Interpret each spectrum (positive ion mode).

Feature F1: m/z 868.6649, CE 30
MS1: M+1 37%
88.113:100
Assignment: Not annotated. Retention 11.2 min.

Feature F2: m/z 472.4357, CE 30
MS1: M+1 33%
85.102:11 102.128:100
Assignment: Tentative composition C28H58NO4+. Estimated probability 0.59. Retention 11.3 min.
Annotated peaks: 85.102: C6H13+; 102.128: C6H16N+

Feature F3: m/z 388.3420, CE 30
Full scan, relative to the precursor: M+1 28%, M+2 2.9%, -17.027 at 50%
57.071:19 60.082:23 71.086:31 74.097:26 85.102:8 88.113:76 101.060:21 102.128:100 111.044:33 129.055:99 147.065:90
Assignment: Ion formula C22H46NO4+; adduct and structure open. Likely class: Fatty Acyls. Estimated probability 1.00. Retention 11.3 min.
Annotated peaks: 57.071: C4H9+; 71.086: C5H11+; 85.102: C6H13+; 101.060: C5H9O2+; 111.044: C6H7O2+; 129.055: C6H9O3+; 147.065: C6H11O4+

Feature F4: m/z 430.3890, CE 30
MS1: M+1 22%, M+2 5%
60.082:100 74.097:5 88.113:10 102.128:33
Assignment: Tentative composition C25H52NO4+. Estimated probability 0.73. Retention 11.3 min.
Annotated peaks: 60.082: C3H10N+; 74.097: C4H12N+; 88.113: C5H14N+; 102.128: C6H16N+

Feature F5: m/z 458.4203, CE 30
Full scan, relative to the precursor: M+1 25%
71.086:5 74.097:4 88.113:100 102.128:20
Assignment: Tentative composition C27H56NO4+. Estimated probability 0.71. Retention 11.3 min.
Annotated peaks: 71.086: C5H11+

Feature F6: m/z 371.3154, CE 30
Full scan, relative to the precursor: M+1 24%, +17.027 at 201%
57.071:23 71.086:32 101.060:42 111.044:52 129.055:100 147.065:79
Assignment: Neutral formula C22H42O4 ([M+H]+); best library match Di(2-ethylhexyl) adipate, SMILES CCCCC(CC)COC(=O)CCCCC(=O)OCC(CC)CCCC. Retention 11.3 min.
Annotated peaks: 57.071: C4H9+; 71.086: C5H11+; 101.060: C5H9O2+; 111.044: C6H7O2+; 129.055: C6H9O3+; 147.065: C6H11O4+

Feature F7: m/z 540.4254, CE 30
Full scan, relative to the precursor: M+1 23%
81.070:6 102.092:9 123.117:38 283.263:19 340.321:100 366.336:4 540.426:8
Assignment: Ion formula C31H58NO6+; adduct and structure open. Likely class: Fatty Acyls. Estimated probability 0.99. Retention 11.3 min.
Annotated peaks: 81.070: C6H9+; 102.092: C5H12NO+; 123.117: C9H15+; 283.263: C18H35O2+; 340.321: C21H42NO2+; 366.336: C23H44NO2+; 540.426: C31H58NO6+ (precursor)

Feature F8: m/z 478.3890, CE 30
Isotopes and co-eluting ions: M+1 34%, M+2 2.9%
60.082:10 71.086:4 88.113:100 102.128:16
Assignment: Tentative composition C29H52NO4+. Estimated probability 0.84. Retention 11.3 min.
Annotated peaks: 60.082: C3H10N+; 71.086: C5H11+; 88.113: C5H14N+; 102.128: C6H16N+

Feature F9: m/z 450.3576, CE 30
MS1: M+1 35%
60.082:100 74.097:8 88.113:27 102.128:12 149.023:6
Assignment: Tentative composition C27H48NO4+. Estimated probability 0.56. Retention 11.3 min.
Annotated peaks: 60.082: C3H10N+; 74.097: C4H12N+; 88.113: C5H14N+; 102.128: C6H16N+; 149.023: C8H5O3+

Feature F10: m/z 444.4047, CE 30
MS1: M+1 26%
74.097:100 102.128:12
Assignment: Tentative composition C26H54NO4+. Estimated probability 0.73. Retention 11.3 min.

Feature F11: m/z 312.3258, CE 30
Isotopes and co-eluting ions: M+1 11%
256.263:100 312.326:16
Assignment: Ion formula C20H42NO+; adduct and structure open. Estimated probability 0.99. Retention 11.4 min.
Annotated peaks: 256.263: C16H34NO+ (loss of C4H8); 312.326: C20H42NO+ (precursor)

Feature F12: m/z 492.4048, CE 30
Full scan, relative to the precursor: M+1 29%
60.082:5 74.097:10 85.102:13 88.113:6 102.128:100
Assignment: Tentative composition C30H54NO4+. Estimated probability 0.81. Retention 11.5 min.
Annotated peaks: 85.102: C6H13+

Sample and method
Organism: Homo sapiens
MS platform: Thermo Q Exactive Orbitrap
Sample metadata: material: pancreatic cancer cells; extract: methanol/MTBE/water lipid extraction (upper MTBE phase); strain: MiaPaCa-2; chromatography: Reversed phase; Cadenza CD-C18 HPLC column (3.0 μm) 2.0 mm i.d. x 150 mm length (Imtakt, CD025)
Study: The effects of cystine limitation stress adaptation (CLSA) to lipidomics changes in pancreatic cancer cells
